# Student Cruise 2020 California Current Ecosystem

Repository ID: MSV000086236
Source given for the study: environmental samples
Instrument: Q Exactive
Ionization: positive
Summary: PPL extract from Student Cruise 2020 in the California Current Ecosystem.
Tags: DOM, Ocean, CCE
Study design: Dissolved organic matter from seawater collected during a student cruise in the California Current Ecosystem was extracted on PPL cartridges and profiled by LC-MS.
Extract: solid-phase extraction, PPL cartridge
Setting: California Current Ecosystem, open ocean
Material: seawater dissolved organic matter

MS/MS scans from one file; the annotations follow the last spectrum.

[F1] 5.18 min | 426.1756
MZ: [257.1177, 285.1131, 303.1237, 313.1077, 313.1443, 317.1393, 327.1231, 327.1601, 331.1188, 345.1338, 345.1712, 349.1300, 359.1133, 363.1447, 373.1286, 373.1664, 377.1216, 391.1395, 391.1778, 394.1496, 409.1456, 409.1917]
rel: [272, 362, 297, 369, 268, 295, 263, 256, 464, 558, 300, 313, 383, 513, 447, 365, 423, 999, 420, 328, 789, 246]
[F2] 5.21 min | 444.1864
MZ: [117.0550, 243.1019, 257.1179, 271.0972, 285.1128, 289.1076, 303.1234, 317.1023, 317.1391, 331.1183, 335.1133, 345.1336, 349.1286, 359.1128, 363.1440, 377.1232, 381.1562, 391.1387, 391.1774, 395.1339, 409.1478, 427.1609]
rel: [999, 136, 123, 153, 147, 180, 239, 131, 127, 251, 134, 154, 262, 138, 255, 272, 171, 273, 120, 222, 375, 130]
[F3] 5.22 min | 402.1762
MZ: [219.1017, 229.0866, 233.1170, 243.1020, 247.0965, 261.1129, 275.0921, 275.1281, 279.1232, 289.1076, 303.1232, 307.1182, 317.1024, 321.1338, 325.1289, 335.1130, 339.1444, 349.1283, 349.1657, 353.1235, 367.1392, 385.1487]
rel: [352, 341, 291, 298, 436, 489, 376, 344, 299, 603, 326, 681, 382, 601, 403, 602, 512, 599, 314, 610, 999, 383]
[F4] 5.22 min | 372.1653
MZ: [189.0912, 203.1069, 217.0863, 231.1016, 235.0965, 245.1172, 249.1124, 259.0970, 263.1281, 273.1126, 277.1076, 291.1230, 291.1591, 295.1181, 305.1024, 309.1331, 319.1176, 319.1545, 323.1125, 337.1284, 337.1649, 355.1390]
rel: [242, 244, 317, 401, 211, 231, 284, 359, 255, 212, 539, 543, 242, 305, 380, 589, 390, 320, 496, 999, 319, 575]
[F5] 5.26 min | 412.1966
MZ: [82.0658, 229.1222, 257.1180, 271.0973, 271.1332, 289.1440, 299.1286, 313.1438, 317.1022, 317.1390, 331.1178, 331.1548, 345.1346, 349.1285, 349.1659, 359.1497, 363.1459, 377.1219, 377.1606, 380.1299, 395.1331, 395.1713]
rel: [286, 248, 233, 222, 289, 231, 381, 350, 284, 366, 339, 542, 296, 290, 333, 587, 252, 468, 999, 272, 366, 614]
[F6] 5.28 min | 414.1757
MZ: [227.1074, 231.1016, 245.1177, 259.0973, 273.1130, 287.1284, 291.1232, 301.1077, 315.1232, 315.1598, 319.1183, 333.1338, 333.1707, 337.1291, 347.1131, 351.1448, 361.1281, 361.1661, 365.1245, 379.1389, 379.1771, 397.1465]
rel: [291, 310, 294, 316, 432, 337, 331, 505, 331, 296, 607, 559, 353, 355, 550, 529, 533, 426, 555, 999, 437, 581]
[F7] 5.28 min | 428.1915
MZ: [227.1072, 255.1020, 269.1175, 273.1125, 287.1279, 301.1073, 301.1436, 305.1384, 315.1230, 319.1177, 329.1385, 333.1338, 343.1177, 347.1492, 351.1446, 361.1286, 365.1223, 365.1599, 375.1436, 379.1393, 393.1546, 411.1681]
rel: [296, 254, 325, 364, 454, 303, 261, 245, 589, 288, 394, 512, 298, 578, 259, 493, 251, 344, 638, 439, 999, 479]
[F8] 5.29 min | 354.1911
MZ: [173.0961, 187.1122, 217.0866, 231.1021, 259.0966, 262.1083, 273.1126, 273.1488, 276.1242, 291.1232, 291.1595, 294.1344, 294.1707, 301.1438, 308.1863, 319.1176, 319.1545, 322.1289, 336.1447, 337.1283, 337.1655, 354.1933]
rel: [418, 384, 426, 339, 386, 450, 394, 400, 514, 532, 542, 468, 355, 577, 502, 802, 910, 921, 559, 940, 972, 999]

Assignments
F1 (426.1756): Likely formula C20H24O9 ([M+NH4]+, ion C20H28NO9+).
Annotated peaks: 391.1395 C20H23O8+ (loss of H2O + NH3); 373.1286 C20H21O7+ (loss of 2 H2O + NH3); 363.1447 C19H23O7+ (loss of CH5NO2); 359.1133 C19H19O7+ (loss of CH9NO2); 349.1300 C18H21O7+ (loss of C2H7NO2); 345.1338 C19H21O6+ (loss of CH7NO3); 331.1188 C18H19O6+ (loss of C2H9NO3); 327.1231 C19H19O5+ (loss of CH9NO4); 317.1393 C18H21O5+ (loss of C2H7NO4); 313.1443 C19H21O4+ (loss of CH7NO5); 313.1077 C18H17O5+ (loss of C2H11NO4); 303.1237 C17H19O5+ (loss of C3H9NO4); 285.1131 C17H17O4+ (loss of C3H11NO5); 257.1177 C16H17O3+ (loss of C4H11NO6)
F2 (444.1864): Likely formula C20H26O10 ([M+NH4]+, ion C20H30NO10+). (p = 0.99).
Annotated peaks: 427.1609 C20H27O10+ (loss of NH3); 395.1339 C19H23O9+ (loss of CH7NO); 381.1562 C19H25O8+ (loss of CH5NO2); 363.1440 C19H23O7+ (loss of CH7NO3); 359.1128 C19H19O7+ (loss of CH11NO3); 349.1286 C18H21O7+ (loss of C2H9NO3); 345.1336 C19H21O6+ (loss of CH9NO4); 335.1133 C17H19O7+ (loss of C3H11NO3); 331.1183 C18H19O6+ (loss of C2H11NO4); 317.1391 C18H21O5+ (loss of C2H9NO5); 317.1023 C17H17O6+ (loss of C3H13NO4); 303.1234 C17H19O5+ (loss of C3H11NO5); 285.1128 C17H17O4+ (loss of C3H13NO6); 243.1019 C15H15O3+; 117.0550 C5H9O3+
F3 (402.1762): Likely formula C18H24O9 ([M+NH4]+, ion C18H28NO9+).
Annotated peaks: 367.1392 C18H23O8+ (loss of H2O + NH3); 353.1235 C17H21O8+ (loss of CH7NO); 339.1444 C17H23O7+ (loss of CH5NO2); 335.1130 C17H19O7+ (loss of CH9NO2); 325.1289 C16H21O7+ (loss of C2H7NO2); 321.1338 C17H21O6+ (loss of CH7NO3); 317.1024 C17H17O6+ (loss of CH11NO3); 307.1182 C16H19O6+ (loss of C2H9NO3); 303.1232 C17H19O5+ (loss of CH9NO4); 289.1076 C16H17O5+ (loss of C2H11NO4); 279.1232 C15H19O5+ (loss of C3H9NO4); 275.1281 C16H19O4+ (loss of C2H9NO5); 275.0921 C15H15O5+ (loss of C3H13NO4); 261.1129 C15H17O4+ (loss of C3H11NO5); 243.1020 C15H15O3+ (loss of C3H13NO6); 233.1170 C14H17O3+ (loss of C4H11NO6); 219.1017 C13H15O3+ (loss of C5H13NO6)
F4 (372.1653): Likely formula C17H22O8 ([M+NH4]+, ion C17H26NO8+).
Annotated peaks: 355.1390 C17H23O8+ (loss of NH3); 337.1284 C17H21O7+ (loss of H2O + NH3); 305.1024 C16H17O6+ (loss of CH9NO2); 295.1181 C15H19O6+ (loss of C2H7NO2); 291.1230 C16H19O5+ (loss of CH7NO3); 277.1076 C15H17O5+ (loss of C2H9NO3); 273.1126 C16H17O4+ (loss of CH9NO4); 263.1281 C15H19O4+ (loss of C2H7NO4); 259.0970 C15H15O4+ (loss of C2H11NO4); 249.1124 C14H17O4+ (loss of C3H9NO4); 245.1172 C15H17O3+ (loss of C2H9NO5); 235.0965 C13H15O4+ (loss of C4H11NO4); 231.1016 C14H15O3+ (loss of C3H11NO5); 203.1069 C13H15O2+ (loss of C4H11NO6); 189.0912 C12H13O2+ (loss of C5H13NO6)
F5 (412.1966): Ion formula C20H30NO8+; adduct and structure open.
Annotated peaks: 395.1713 C20H27O8+ (loss of NH3); 377.1606 C20H25O7+ (loss of H2O + NH3); 363.1459 C19H23O7+ (loss of CH7NO); 359.1497 C20H23O6+ (loss of 2 H2O + NH3); 349.1659 C19H25O6+ (loss of CH5NO2); 349.1285 C18H21O7+ (loss of C2H9NO); 345.1346 C19H21O6+ (loss of CH9NO2); 331.1548 C19H23O5+ (loss of CH7NO3); 331.1178 C18H19O6+ (loss of C2H11NO2); 317.1390 C18H21O5+ (loss of C2H9NO3); 317.1022 C17H17O6+ (loss of C3H13NO2); 313.1438 C19H21O4+ (loss of CH9NO4); 299.1286 C18H19O4+ (loss of C2H11NO4); 289.1440 C17H21O4+ (loss of C3H9NO4); 271.1332 C17H19O3+ (loss of C3H11NO5); 229.1222 C15H17O2+ (loss of C5H13NO6)
F6 (414.1757): Likely formula C19H24O9 ([M+NH4]+, ion C19H28NO9+).
Annotated peaks: 379.1389 C19H23O8+ (loss of H2O + NH3); 365.1245 C18H21O8+ (loss of CH7NO); 351.1448 C18H23O7+ (loss of CH5NO2); 347.1131 C18H19O7+ (loss of CH9NO2); 337.1291 C17H21O7+ (loss of C2H7NO2); 333.1338 C18H21O6+ (loss of CH7NO3); 319.1183 C17H19O6+ (loss of C2H9NO3); 315.1232 C18H19O5+ (loss of CH9NO4); 301.1077 C17H17O5+ (loss of C2H11NO4); 291.1232 C16H19O5+ (loss of C3H9NO4); 287.1284 C17H19O4+ (loss of C2H9NO5); 273.1130 C16H17O4+ (loss of C3H11NO5); 245.1177 C15H17O3+ (loss of C4H11NO6); 231.1016 C14H15O3+ (loss of C5H13NO6); 227.1074 C15H15O2+ (loss of C4H13NO7)
F7 (428.1915): Likely formula C20H26O9 ([M+NH4]+, ion C20H30NO9+). (p = 0.98).
Annotated peaks: 393.1546 C20H25O8+ (loss of H2O + NH3); 379.1393 C19H23O8+ (loss of CH7NO); 365.1599 C19H25O7+ (loss of CH5NO2); 361.1286 C19H21O7+ (loss of CH9NO2); 351.1446 C18H23O7+ (loss of C2H7NO2); 347.1492 C19H23O6+ (loss of CH7NO3); 333.1338 C18H21O6+ (loss of C2H9NO3); 329.1385 C19H21O5+ (loss of CH9NO4); 319.1177 C17H19O6+ (loss of C3H11NO3); 315.1230 C18H19O5+ (loss of C2H11NO4); 305.1384 C17H21O5+ (loss of C3H9NO4); 301.1436 C18H21O4+ (loss of C2H9NO5); 301.1073 C17H17O5+ (loss of C3H13NO4); 287.1279 C17H19O4+ (loss of C3H11NO5); 269.1175 C17H17O3+ (loss of C3H13NO6); 227.1072 C15H15O2+
F8 (354.1911): Ion formula C18H28NO6+; adduct and structure open. (p = 1.00).
Annotated peaks: 354.1933 C18H28NO6+ precursor; 337.1655 C18H25O6+ (loss of NH3); 319.1545 C18H23O5+ (loss of H2O + NH3); 308.1863 C17H26NO4+ (loss of CH2O2); 301.1438 C18H21O4+ (loss of 2 H2O + NH3); 294.1707 C16H24NO4+ (loss of C2H4O2); 294.1344 C15H20NO5+ (loss of C3H8O); 291.1595 C17H23O4+ (loss of CH5NO2); 291.1232 C16H19O5+ (loss of C2H9NO); 276.1242 C15H18NO4+ (loss of C3H10O2); 273.1488 C17H21O3+ (loss of CH7NO3); 273.1126 C16H17O4+ (loss of C2H11NO2); 259.0966 C15H15O4+ (loss of C3H13NO2); 187.1122 C13H15O+ (loss of C5H13NO5); 173.0961 C12H13O+ (loss of C6H15NO5)
